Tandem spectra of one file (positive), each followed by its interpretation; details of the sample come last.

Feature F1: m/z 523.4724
strong (>30%): 57.071 [C4H9+] 67.055 [C5H7+] 69.071 [C5H9+] 71.086 [C5H11+] 81.070 [C6H9+] 83.086 [C6H11+] 85.102 [C6H13+] 95.086 [C7H11+] 109.101 [C8H13+] 123.117 [C9H15+] 523.474 [C33H63O4+ (precursor)]
medium (5-30%): 55.055 [C4H7+] 93.071 [C7H9+] 97.101 [C7H13+] 111.117 [C8H15+] 123.126 125.133 [C9H17+] 137.132 [C10H17+] 151.149 [C11H19+] 178.938 209.184 223.227 225.221 [C15H29O+] 271.773
Call: C33H63O4+; most likely C33H64O5 as [M+H-H2O]+. No structure assigned. Observed at 8.2 min.

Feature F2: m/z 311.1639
strong (>30%): 135.044 [C8H7O2+ methylenedioxybenzyl or methoxybenzoyl] 161.096 [C11H13O+ from *C(=O)c1ccc(C(C)(C)C)cc1] 311.164 [C20H23O3+ (precursor)]
medium (5-30%): 177.055 [C10H9O3+ from *C(=O)CC(=O)c1ccc(OC)cc1]
weak (<5%): 57.070 105.034 [C7H5O+ benzoyl] 147.044 [C9H7O2+] 203.106 255.100
Call: Neutral formula C20H22O3 ([M+H]+); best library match Avobenzone, SMILES COc1ccc(C(=O)CC(=O)c2ccc(C(C)(C)C)cc2)cc1. Observed at 6.1 min.

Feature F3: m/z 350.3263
strong (>30%): 89.060 151.097 [C6H15O4+]
medium (5-30%): 57.070 [C4H9+] 71.086 [C5H11+] 107.070 [C4H11O3+] 133.086 250.011
Call: C19H44NO4+; most likely C19H40O4 as [M+NH4]+. No structure assigned. Observed at 6.1 min.
Ranked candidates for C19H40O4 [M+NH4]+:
  0.50 2-[2-(2-tridecoxyethoxy)ethoxy]ethanol, CCCCCCCCCCCCCOCCOCCOCCO
  0.09 2-[2-(2-tridecan-2-yloxyethoxy)ethoxy]ethanol, CCCCCCCCCCCC(C)OCCOCCOCCO
  0.41 other

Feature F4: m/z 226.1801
strong (>30%): 67.055 [C5H7+] 79.055 [C6H7+] 81.070 [C6H9+] 93.070 [C7H9+] 95.086 [C7H11+] 107.086 [C8H11+] 131.085 [C10H11+] 173.133 [C13H17+]
medium (5-30%): 55.055 [C4H7+] 69.071 [C5H9+] 83.086 [C6H11+] 91.055 [C7H7+] 97.065 [C6H9O+] 97.102 [C7H13+] 105.070 [C8H9+] 109.066 [C7H9O+] 109.102 [C8H13+] 111.081 [C7H11O+] 117.070 [C9H9+] 121.101 [C9H13+] 135.116 [C10H15+] 145.101 [C11H13+] 147.117 [C11H15+] 149.133 [C11H17+] 163.148 [C12H19+] 180.174 [C12H22N+] 191.142 [C13H19O+] 226.180 [C13H24NO2+ (precursor)]
Call: The ion is C13H24NO2+. Observed at 6.3 min.

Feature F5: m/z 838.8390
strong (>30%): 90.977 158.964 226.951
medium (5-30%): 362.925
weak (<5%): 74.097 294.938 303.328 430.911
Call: Not annotated. Observed at 7.8 min.

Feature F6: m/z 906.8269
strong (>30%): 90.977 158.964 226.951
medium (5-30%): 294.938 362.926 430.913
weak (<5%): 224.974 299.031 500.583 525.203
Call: No annotation. Observed at 8.0 min.

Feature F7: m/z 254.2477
strong (>30%): 254.248 [C16H32NO+ (precursor)]
medium (5-30%): 55.055 [C4H7+] 59.025 67.055 [C5H7+] 69.070 [C5H9+] 81.070 [C6H9+] 83.086 [C6H11+] 95.086 [C7H11+] 96.081 [C6H10N+] 97.101 [C7H13+] 98.853 108.044 109.101 [C8H13+] 156.011 178.823 218.215 218.242 221.087
Call: The ion is C16H32NO+. Observed at 6.3 min.

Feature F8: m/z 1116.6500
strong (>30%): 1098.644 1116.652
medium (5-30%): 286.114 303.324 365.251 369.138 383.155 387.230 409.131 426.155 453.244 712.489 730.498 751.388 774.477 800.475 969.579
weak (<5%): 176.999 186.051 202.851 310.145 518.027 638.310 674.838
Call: No confident match or formula. Observed at 6.5 min.

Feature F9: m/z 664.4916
strong (>30%): 57.071 [C4H9+] 69.071 [C5H9+] 71.086 [C5H11+] 81.070 [C6H9+] 95.086 [C7H11+] 523.472 [C33H63O4+]
medium (5-30%): 55.055 [C4H7+] 67.055 [C5H7+] 83.086 [C6H11+] 85.101 [C6H13+] 97.101 [C7H13+] 109.101 [C8H13+] 111.117 [C8H15+] 123.117 [C9H15+] 125.133 [C9H17+] 136.061 [C4H10NO4+] 137.133 [C10H17+] 151.148 [C11H19+] 268.264 [C17H34NO+] 299.258 [C18H35O3+]
weak (<5%): 91.876 94.864 126.847 198.158 303.339 312.889
Call: phosphatidylethanolamine; PE 30:0; C35H70NO8P; [M+H]+. Observed at 6.0 min.

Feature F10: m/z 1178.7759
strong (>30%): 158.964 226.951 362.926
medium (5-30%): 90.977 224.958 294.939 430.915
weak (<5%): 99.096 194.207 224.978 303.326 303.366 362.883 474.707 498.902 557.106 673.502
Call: No annotation. Observed at 7.8 min.

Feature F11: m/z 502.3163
strong (>30%): 133.101 [C10H13+] 149.096 [C10H13O+]
medium (5-30%): 57.071 [C4H9+] 81.070 [C6H9+] 85.029 [C4H5O2+] 85.065 [C5H9O+] 91.055 [C7H7+] 111.081 [C7H11O+] 127.075 [C7H11O2+] 153.091 [C9H13O2+] 171.102 [C9H15O3+] 189.112 [C9H17O4+]
weak (<5%): 55.055 57.034 67.055 69.034 [C4H5O+] 69.071 [C5H9+] 71.050 79.055 [C6H7+] 83.050 83.086 93.071 [C7H9+] 95.086 99.081 109.065 [C7H9O+] 125.096 129.091 147.080 [C10H11O+]
Call: The ion is C29H44NO6+. Class: Benzene and substituted derivatives. Observed at 6.0 min.

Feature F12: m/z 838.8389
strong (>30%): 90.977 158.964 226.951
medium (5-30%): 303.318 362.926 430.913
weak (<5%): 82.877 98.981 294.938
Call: Not annotated. Observed at 7.2 min.

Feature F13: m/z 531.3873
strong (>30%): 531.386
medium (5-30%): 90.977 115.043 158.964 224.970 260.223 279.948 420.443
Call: Unknown. Observed at 7.2 min.

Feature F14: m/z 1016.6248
strong (>30%): 1016.625 [C50H87N7NaO13+ (precursor)]
medium (5-30%): 320.231 [C16H31N3NaO2+] 391.268 463.252 481.262 594.345 643.437 693.420 714.478 786.458 804.466 [C42H66N3O12+] 917.559
weak (<5%): 112.955 303.307 303.347 332.039 346.200 347.244 365.254 366.236 368.182 375.279 [C26H35N2+] 544.372 580.331 657.435 688.462 689.448 944.630
Call: C50H87N7NaO13+; most likely C50H87N7O13 as [M+Na]+. No structure assigned. Observed at 6.1 min.
Ranked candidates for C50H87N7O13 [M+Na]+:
  0.43 CC(C)CCCCCCCC1CC(=O)NC(CCC(=O)O)C(=O)NC(CC(C)C)C(=O)NC(CC(C)C)C(=O)NC(C(C)C)C(=O)NC(CC(=O)O)C(=O)NC(CC(C)C)C(=O)NC(C(C)C)C(=O)O1
  0.06 CCC(C)CCCCCCC1CC(=O)NC(CCC(=O)O)C(=O)NC(CC(C)C)C(=O)NC(CC(C)C)C(=O)NC(C(C)C)C(=O)NC(CC(=O)O)C(=O)NC(CC(C)C)C(=O)NC(C(C)C)C(=O)O1
  0.51 other

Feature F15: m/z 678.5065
strong (>30%): 57.071 [C4H9+] 71.086 [C5H11+] 81.070 [C6H9+] 95.086 [C7H11+] 537.488 [C34H65O4+]
medium (5-30%): 55.055 [C4H7+] 67.055 [C5H7+] 69.071 [C5H9+] 83.086 [C6H11+] 85.102 [C6H13+] 97.101 [C7H13+] 109.102 [C8H13+] 111.117 [C8H15+] 123.117 [C9H15+] 137.132 [C10H17+] 219.225 268.263 [C17H34NO+] 303.324
weak (<5%): 355.923 484.355
Call: phosphatidylethanolamine; PE 31:0; C36H72NO8P; [M+H]+. Observed at 6.0 min.

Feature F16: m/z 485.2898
strong (>30%): 133.101 [C10H13+]
medium (5-30%): 91.055 [C7H7+] 105.070 [C8H9+]
weak (<5%): 147.081 303.338
Call: The ion is C29H41O6+. Observed at 6.0 min.

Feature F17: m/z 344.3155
strong (>30%): 92.071 [C3H10NO2+]
medium (5-30%): 56.050 [C3H6N+] 74.061 [C3H8NO+] 90.977 219.835 326.303
weak (<5%): 70.989 104.042 174.206
Call: C20H42NO3+; most likely C20H41NO3 as [M+H]+. No structure assigned. Observed at 6.0 min.

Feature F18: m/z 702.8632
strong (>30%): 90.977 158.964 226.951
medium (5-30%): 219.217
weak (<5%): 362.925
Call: Not annotated. Observed at 7.4 min.

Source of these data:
Organism: Bacillus subtilis
Instrument: Q Exactive HF
Preparation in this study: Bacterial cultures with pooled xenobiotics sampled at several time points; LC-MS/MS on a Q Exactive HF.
Method: Q Exactive HF
Time: time point 8
Dataset: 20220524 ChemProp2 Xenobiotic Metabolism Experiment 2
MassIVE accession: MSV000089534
